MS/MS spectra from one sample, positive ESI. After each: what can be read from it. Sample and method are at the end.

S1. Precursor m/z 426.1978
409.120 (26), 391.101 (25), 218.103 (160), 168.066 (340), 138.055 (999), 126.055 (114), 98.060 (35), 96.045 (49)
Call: C17H32NO11+; most likely C17H31NO11 as [M+H]+. No structure assigned. (p = 0.97). RT = 1.0 min.
Annotated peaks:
218.103 C9H16NO5+
168.066 C8H10NO3+
138.055 C7H8NO2+
126.055 C6H8NO2+
96.045 C5H6NO+

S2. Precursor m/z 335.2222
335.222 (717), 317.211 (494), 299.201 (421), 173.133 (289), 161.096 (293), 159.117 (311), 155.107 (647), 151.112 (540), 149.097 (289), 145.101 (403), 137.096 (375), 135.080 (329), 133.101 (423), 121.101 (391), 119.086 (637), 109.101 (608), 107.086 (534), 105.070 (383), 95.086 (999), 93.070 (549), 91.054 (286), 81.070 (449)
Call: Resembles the [M+H]+ spectrum of terpestacin (CC1=CCC2(C)C(=O)C(=O)C(=C(C)CO)C2CCC(C)C(O)CCC(C)=CCC1, m/z 403.2843); the precursor differs by -C5H8. Ion C20H31O4+, neutral C20H30O4. The formula is firmer than the structure. RT = 9.9 min.
Annotated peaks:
335.222 precursor
317.211 C20H29O3+ (loss of H2O)
299.201 C20H27O2+ (loss of 2 H2O)
173.133 C13H17+
161.096 C11H13O+
159.117 C12H15+
149.097 C10H13O+
145.101 C11H13+
137.096 C9H13O+
135.080 C9H11O+
133.101 C10H13+
121.101 C9H13+
119.086 C9H11+
109.101 C8H13+
107.086 C8H11+
105.070 C8H9+
95.086 C7H11+
93.070 C7H9+
91.054 C7H7+
81.070 C6H9+

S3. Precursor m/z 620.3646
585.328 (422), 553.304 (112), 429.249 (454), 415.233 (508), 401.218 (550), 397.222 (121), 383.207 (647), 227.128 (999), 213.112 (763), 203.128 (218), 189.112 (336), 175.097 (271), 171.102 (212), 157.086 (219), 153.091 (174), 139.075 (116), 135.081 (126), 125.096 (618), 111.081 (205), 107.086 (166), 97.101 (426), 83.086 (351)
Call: C30H54NO12+; most likely C30H50O12 as [M+NH4]+. No structure assigned. Class: Glycerolipids. (p = 1.00). RT = 9.9 min.
Annotated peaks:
585.328 C30H49O11+ (loss of H2O + NH3)
429.249 C22H37O8+
415.233 C21H35O8+
401.218 C20H33O8+
397.222 C21H33O7+
383.207 C20H31O7+
227.128 C12H19O4+
213.112 C11H17O4+
203.128 C10H19O4+
189.112 C9H17O4+
175.097 C8H15O4+
171.102 C9H15O3+
157.086 C8H13O3+
153.091 C9H13O2+
139.075 C8H11O2+
135.081 C9H11O+
125.096 C8H13O+
111.081 C7H11O+
107.086 C8H11+
97.101 C7H13+
83.086 C6H11+

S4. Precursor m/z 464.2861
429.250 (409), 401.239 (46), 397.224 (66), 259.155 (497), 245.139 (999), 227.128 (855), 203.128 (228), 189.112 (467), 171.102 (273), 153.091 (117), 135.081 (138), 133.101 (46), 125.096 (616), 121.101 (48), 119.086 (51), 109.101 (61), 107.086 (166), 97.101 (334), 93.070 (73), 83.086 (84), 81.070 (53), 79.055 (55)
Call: C22H42NO9+; most likely C22H38O9 as [M+NH4]+. No structure assigned. (p = 0.99). RT = 9.1 min.
Chance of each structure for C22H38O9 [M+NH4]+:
5% COC(=O)CCCCCCCC(=O)OCC(O)COC(=O)CCCCCCCC(=O)O (in silico)
4% COC(=O)CCCCCCCC(=O)OC(CO)COC(=O)CCCCCCCC(=O)O (in silico)
4% COC(=O)CCCCCCCC(=O)OCC(CO)OC(=O)CCCCCCCC(=O)O (in silico)
87% other
Annotated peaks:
429.250 C22H37O8+ (loss of H2O + NH3)
397.224 C21H33O7+ (loss of CH9NO2)
259.155 C13H23O5+
245.139 C12H21O5+
227.128 C12H19O4+
203.128 C10H19O4+
189.112 C9H17O4+
171.102 C9H15O3+
153.091 C9H13O2+
135.081 C9H11O+
133.101 C10H13+
125.096 C8H13O+
121.101 C9H13+
119.086 C9H11+
109.101 C8H13+
107.086 C8H11+
97.101 C7H13+
93.070 C7H9+
83.086 C6H11+
81.070 C6H9+
79.055 C6H7+

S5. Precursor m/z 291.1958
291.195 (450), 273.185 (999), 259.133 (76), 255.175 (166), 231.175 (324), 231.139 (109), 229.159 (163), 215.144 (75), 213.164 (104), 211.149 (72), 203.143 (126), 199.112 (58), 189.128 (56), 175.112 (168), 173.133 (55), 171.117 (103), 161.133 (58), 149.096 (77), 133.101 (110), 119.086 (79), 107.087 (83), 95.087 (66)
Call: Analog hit: parthenolide | C=C1C(=O)OC2C1CCC(C)=CCCC1(C)OC21 | [M+H]+ | delta +42.0470 | +C3H6. Formula C18H26O3, [M+H]+. The scaffold is a hypothesis. RT = 9.0 min.
Annotated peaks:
291.195 precursor
273.185 C18H25O2+ (loss of H2O)
255.175 C18H23O+ (loss of 2 H2O)
231.175 C16H23O+ (loss of C2H4O2)
215.144 C15H19O+ (loss of C3H8O2)
213.164 C16H21+ (loss of C2H6O3)
203.143 C14H19O+ (loss of C4H8O2)
189.128 C13H17O+
175.112 C12H15O+
173.133 C13H17+
171.117 C13H15+
161.133 C12H17+
133.101 C10H13+
119.086 C9H11+

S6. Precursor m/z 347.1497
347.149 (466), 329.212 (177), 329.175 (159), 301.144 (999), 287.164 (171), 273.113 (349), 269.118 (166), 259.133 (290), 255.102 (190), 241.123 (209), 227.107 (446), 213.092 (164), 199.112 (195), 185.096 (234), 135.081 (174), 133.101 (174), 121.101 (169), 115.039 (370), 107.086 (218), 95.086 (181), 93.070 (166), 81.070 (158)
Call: The ion is C19H23O6+. (p = 0.97). RT = 9.8 min.
Annotated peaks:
347.149 precursor
301.144 C18H21O4+ (loss of CH2O2)
273.113 C16H17O4+ (loss of C3H6O2)
269.118 C17H17O3+ (loss of C2H6O3)
259.133 C16H19O3+ (loss of C3H4O3)
255.102 C16H15O3+ (loss of C3H8O3)
241.123 C16H17O2+
227.107 C15H15O2+
213.092 C14H13O2+
199.112 C14H15O+
185.096 C13H13O+
135.081 C9H11O+
133.101 C10H13+
121.101 C9H13+
115.039 C5H7O3+
107.086 C8H11+
95.086 C7H11+
93.070 C7H9+
81.070 C6H9+

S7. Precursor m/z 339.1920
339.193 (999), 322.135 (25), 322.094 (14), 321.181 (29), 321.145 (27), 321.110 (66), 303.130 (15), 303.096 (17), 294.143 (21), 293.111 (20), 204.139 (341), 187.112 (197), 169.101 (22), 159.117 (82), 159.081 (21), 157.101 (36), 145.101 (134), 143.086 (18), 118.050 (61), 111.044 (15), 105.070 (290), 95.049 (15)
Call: C17H27N2O5+ fits the precursor and fragments; [M+H]+ of C17H26N2O5. Structure not assigned. RT = 1.2 min.
Annotated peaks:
339.193 precursor
321.181 C17H25N2O4+ (loss of H2O)
204.139 C13H18NO+
187.112 C13H15O+
169.101 C13H13+
159.117 C12H15+
159.081 C11H11O+
157.101 C12H13+
145.101 C11H13+
143.086 C11H11+
118.050 C4H8NO3+
111.044 C6H7O2+
105.070 C8H9+
95.049 C6H7O+

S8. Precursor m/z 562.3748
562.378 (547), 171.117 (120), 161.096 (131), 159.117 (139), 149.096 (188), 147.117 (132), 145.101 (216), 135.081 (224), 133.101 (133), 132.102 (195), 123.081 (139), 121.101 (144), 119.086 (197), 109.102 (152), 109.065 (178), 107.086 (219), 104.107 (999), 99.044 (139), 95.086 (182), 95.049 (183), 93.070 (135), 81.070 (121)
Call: The ion is C32H52NO7+. (p = 0.95). RT = 9.7 min.
Annotated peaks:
562.378 precursor
171.117 C13H15+
161.096 C11H13O+
159.117 C12H15+
149.096 C10H13O+
147.117 C11H15+
145.101 C11H13+
135.081 C9H11O+
133.101 C10H13+
132.102 C6H14NO2+
123.081 C8H11O+
121.101 C9H13+
119.086 C9H11+
109.102 C8H13+
109.065 C7H9O+
107.086 C8H11+
104.107 C5H14NO+
99.044 C5H7O2+
95.086 C7H11+
95.049 C6H7O+
93.070 C7H9+
81.070 C6H9+

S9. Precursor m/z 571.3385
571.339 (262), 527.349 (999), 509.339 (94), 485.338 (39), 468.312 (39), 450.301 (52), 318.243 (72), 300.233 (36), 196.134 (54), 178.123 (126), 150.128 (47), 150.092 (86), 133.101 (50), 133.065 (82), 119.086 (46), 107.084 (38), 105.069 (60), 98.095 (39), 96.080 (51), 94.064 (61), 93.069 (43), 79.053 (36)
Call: C32H47N2O7+; most likely C32H46N2O7 as [M+H]+. No structure assigned. (p = 0.90). RT = 6.4 min.
Annotated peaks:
571.339 precursor
527.349 C31H47N2O5+ (loss of CO2)
509.339 C31H45N2O4+ (loss of CH2O3)
450.301 C29H40NO3+
318.243 C20H32NO2+
196.134 C11H18NO2+
178.123 C11H16NO+
150.128 C10H16N+
150.092 C9H12NO+
133.101 C10H13+
133.065 C9H9O+
119.086 C9H11+

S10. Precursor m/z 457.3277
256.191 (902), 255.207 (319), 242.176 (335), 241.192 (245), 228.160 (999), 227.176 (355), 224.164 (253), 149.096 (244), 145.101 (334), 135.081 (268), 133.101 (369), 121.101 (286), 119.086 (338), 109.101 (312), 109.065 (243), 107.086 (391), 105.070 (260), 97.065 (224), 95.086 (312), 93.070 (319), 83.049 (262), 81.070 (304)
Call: C24H45N2O6+; most likely C24H44N2O6 as [M+H]+. No structure assigned. (p = 0.92). RT = 9.3 min.
Annotated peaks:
256.191 C14H26NO3+
255.207 C14H27N2O2+
242.176 C13H24NO3+
241.192 C13H25N2O2+
228.160 C12H22NO3+
227.176 C12H23N2O2+
224.164 C13H22NO2+
149.096 C10H13O+
145.101 C11H13+
135.081 C9H11O+
133.101 C10H13+
121.101 C9H13+
119.086 C9H11+
109.101 C8H13+
109.065 C7H9O+
107.086 C8H11+
105.070 C8H9+
97.065 C6H9O+
95.086 C7H11+
93.070 C7H9+
83.049 C5H7O+
81.070 C6H9+

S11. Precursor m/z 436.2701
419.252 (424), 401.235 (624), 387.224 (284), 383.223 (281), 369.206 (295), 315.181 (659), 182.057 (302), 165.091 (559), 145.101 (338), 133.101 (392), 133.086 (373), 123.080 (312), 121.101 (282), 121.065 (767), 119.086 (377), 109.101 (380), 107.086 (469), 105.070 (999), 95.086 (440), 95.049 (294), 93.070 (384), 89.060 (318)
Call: C24H38NO6+; most likely C24H34O6 as [M+NH4]+. No structure assigned. (p = 0.96). RT = 9.6 min.
Annotated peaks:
383.223 C24H31O4+ (loss of 2 H2O + NH3)
369.206 C23H29O4+ (loss of CH9NO2)
315.181 C16H27O6+
182.057 C9H10O4+•
165.091 C10H13O2+
145.101 C11H13+
133.101 C10H13+
123.080 C8H11O+
121.101 C9H13+
121.065 C8H9O+
119.086 C9H11+
109.101 C8H13+
107.086 C8H11+
105.070 C8H9+
95.086 C7H11+
95.049 C6H7O+
93.070 C7H9+

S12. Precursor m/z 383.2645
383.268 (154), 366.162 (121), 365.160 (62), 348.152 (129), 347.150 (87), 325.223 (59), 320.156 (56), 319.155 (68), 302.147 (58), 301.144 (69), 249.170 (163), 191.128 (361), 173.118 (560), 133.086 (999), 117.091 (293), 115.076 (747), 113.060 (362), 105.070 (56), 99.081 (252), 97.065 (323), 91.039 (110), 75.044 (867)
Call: C18H39O8+; most likely C18H38O8 as [M+H]+. No structure assigned. (p = 0.92). RT = 5.1 min.
Annotated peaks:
383.268 precursor
325.223 C15H33O7+ (loss of C3H6O)
249.170 C12H25O5+
191.128 C9H19O4+
173.118 C9H17O3+
133.086 C6H13O3+
117.091 C6H13O2+
115.076 C6H11O2+
113.060 C6H9O2+
105.070 C8H9+
99.081 C6H11O+
97.065 C6H9O+
91.039 C3H7O3+
75.044 C3H7O2+

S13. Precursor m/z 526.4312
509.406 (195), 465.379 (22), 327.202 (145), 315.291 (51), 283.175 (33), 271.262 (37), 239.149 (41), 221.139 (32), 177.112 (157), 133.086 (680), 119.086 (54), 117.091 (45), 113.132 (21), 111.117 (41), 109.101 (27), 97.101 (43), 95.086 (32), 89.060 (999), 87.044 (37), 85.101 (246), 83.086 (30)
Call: C27H60NO8+; most likely C27H56O8 as [M+NH4]+. No structure assigned. (p = 0.95). RT = 10.7 min.
Chance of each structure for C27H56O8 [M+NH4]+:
19% CCCCCCCCCCCCCOCCOCCOCCOCCOCCOCCOCCO
10% CCCCCCCCCCCC(C)OCCOCCOCCOCCOCCOCCOCCO (in silico)
71% other
Annotated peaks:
509.406 C27H57O8+ (loss of NH3)
327.202 C14H31O8+
239.149 C10H23O6+
119.086 C9H11+
117.091 C6H13O2+
111.117 C8H15+
97.101 C7H13+
85.101 C6H13+

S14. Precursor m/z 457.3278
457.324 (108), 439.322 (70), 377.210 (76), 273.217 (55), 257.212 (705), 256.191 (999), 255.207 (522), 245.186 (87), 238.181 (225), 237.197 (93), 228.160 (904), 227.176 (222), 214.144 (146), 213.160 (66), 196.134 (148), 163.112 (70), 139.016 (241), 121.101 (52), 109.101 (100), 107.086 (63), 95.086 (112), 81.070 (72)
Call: C24H45N2O6+; most likely C24H44N2O6 as [M+H]+. No structure assigned. (p = 0.95). RT = 8.5 min.
Annotated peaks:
457.324 precursor
273.217 C14H29N2O3+
257.212 C15H29O3+
256.191 C14H26NO3+
255.207 C14H27N2O2+
245.186 C12H25N2O3+
238.181 C14H24NO2+
237.197 C14H25N2O+
228.160 C12H22NO3+
227.176 C12H23N2O2+
214.144 C11H20NO3+
213.160 C11H21N2O2+
196.134 C11H18NO2+
163.112 C11H15O+
121.101 C9H13+
109.101 C8H13+
107.086 C8H11+
95.086 C7H11+
81.070 C6H9+

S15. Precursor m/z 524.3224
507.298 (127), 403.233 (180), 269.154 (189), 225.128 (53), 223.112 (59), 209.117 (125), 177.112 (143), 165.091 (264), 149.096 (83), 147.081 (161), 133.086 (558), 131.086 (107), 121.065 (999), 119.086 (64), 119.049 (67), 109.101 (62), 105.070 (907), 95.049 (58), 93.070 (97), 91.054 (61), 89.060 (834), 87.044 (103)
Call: Tentative composition C28H46NO8+. (p = 0.57). RT = 9.5 min.
Annotated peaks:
403.233 C20H35O8+
269.154 C18H21O2+
225.128 C16H17O+
223.112 C16H15O+
209.117 C12H17O3+
165.091 C10H13O2+
149.096 C10H13O+
147.081 C10H11O+
131.086 C10H11+
121.065 C8H9O+
119.086 C9H11+
119.049 C8H7O+
109.101 C8H13+
105.070 C8H9+
95.049 C6H7O+
93.070 C7H9+
91.054 C7H7+
87.044 C4H7O2+

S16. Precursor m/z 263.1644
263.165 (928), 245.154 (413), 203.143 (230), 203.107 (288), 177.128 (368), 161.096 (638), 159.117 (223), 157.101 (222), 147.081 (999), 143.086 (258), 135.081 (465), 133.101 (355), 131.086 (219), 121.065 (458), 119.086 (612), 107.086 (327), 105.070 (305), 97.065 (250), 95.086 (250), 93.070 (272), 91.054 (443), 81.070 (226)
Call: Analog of Rupestonic acid (C=C(C(=O)O)C1CCC(C)C2CC(=O)C(C)=C2C1); mass difference +14.0157, +CH2. Formula C16H22O3, [M+H]+. The link is tentative. RT = 9.2 min.
Annotated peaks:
263.165 precursor
245.154 C16H21O2+ (loss of H2O)
203.143 C14H19O+ (loss of C2H4O2)
203.107 C13H15O2+ (loss of C3H8O)
177.128 C12H17O+ (loss of C4H6O2)
161.096 C11H13O+
159.117 C12H15+
157.101 C12H13+
147.081 C10H11O+
143.086 C11H11+
135.081 C9H11O+
133.101 C10H13+
131.086 C10H11+
121.065 C8H9O+
119.086 C9H11+
107.086 C8H11+
105.070 C8H9+
97.065 C6H9O+
95.086 C7H11+
93.070 C7H9+
91.054 C7H7+
81.070 C6H9+

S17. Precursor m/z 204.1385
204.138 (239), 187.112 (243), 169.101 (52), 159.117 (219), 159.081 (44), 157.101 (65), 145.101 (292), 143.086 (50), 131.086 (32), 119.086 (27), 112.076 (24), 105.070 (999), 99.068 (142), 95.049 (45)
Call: The ion is C13H18NO+. (p = 1.00). RT = 7.9 min.
Annotated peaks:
204.138 precursor
187.112 C13H15O+ (loss of NH3)
169.101 C13H13+ (loss of H2O + NH3)
159.117 C12H15+ (loss of CH3NO)
159.081 C11H11O+ (loss of C2H7N)
157.101 C12H13+ (loss of CH5NO)
145.101 C11H13+ (loss of C2H5NO)
143.086 C11H11+ (loss of C2H7NO)
105.070 C8H9+ (loss of C5H9NO)
95.049 C6H7O+

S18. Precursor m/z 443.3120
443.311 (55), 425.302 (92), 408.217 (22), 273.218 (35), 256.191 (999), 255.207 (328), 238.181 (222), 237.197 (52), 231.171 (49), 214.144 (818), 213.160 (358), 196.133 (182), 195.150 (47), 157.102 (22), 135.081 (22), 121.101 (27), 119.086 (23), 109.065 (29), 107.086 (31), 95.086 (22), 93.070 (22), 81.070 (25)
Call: C23H43N2O6+; most likely C23H42N2O6 as [M+H]+. No structure assigned. (p = 0.98). RT = 7.4 min.
Annotated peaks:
443.311 precursor
425.302 C23H41N2O5+ (loss of H2O)
256.191 C14H26NO3+
255.207 C14H27N2O2+
238.181 C14H24NO2+
237.197 C14H25N2O+
231.171 C11H23N2O3+
214.144 C11H20NO3+
213.160 C11H21N2O2+
196.133 C11H18NO2+
195.150 C11H19N2O+

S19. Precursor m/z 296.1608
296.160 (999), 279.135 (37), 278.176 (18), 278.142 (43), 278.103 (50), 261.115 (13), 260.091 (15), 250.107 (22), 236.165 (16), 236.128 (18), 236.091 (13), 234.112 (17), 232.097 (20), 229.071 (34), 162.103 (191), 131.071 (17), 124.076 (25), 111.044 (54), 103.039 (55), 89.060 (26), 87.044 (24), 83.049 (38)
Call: Tentative composition C14H22N3O4+. Another ion of the same compound would help confirm this. (p = 0.76). RT = 3.3 min.
Annotated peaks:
296.160 precursor
279.135 C14H19N2O4+ (loss of NH3)
250.107 C13H16NO4+ (loss of CH6N2)
236.128 C13H18NO3+ (loss of CH4N2O)
236.091 C12H14NO4+ (loss of C2H8N2)
232.097 C13H14NO3+ (loss of CH8N2O)
162.103 C9H12N3+
131.071 C6H11O3+
124.076 C7H10NO+
111.044 C6H7O2+
103.039 C4H7O3+
87.044 C4H7O2+
83.049 C5H7O+

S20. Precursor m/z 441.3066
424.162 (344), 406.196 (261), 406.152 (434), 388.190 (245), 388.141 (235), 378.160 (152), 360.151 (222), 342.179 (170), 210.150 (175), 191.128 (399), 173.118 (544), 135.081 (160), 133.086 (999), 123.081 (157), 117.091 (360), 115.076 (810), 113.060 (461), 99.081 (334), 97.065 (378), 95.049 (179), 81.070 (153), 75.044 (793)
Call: C21H45O9+; most likely C21H44O9 as [M+H]+. No structure assigned. (p = 0.95). RT = 5.7 min.
Annotated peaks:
191.128 C9H19O4+
173.118 C9H17O3+
135.081 C9H11O+
133.086 C6H13O3+
123.081 C8H11O+
117.091 C6H13O2+
115.076 C6H11O2+
113.060 C6H9O2+
99.081 C6H11O+
97.065 C6H9O+
95.049 C6H7O+
81.070 C6H9+
75.044 C3H7O2+

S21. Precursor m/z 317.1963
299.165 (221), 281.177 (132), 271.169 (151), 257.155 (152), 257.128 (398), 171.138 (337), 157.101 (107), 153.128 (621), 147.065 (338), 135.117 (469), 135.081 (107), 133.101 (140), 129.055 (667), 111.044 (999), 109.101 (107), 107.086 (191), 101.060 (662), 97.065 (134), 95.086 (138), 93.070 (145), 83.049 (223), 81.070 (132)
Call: C16H29O6+; most likely C16H28O6 as [M+H]+. No structure assigned. (p = 0.96). RT = 8.4 min.
Annotated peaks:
171.138 C10H19O2+
157.101 C12H13+
153.128 C10H17O+
147.065 C6H11O4+
135.117 C10H15+
135.081 C9H11O+
133.101 C10H13+
129.055 C6H9O3+
111.044 C6H7O2+
109.101 C8H13+
107.086 C8H11+
101.060 C5H9O2+
97.065 C6H9O+
95.086 C7H11+
93.070 C7H9+
83.049 C5H7O+
81.070 C6H9+

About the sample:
Source given for the study: Ocean Environmental Samples
Mass spectrometer: Q Exactive
Method: Q Exactive
Project: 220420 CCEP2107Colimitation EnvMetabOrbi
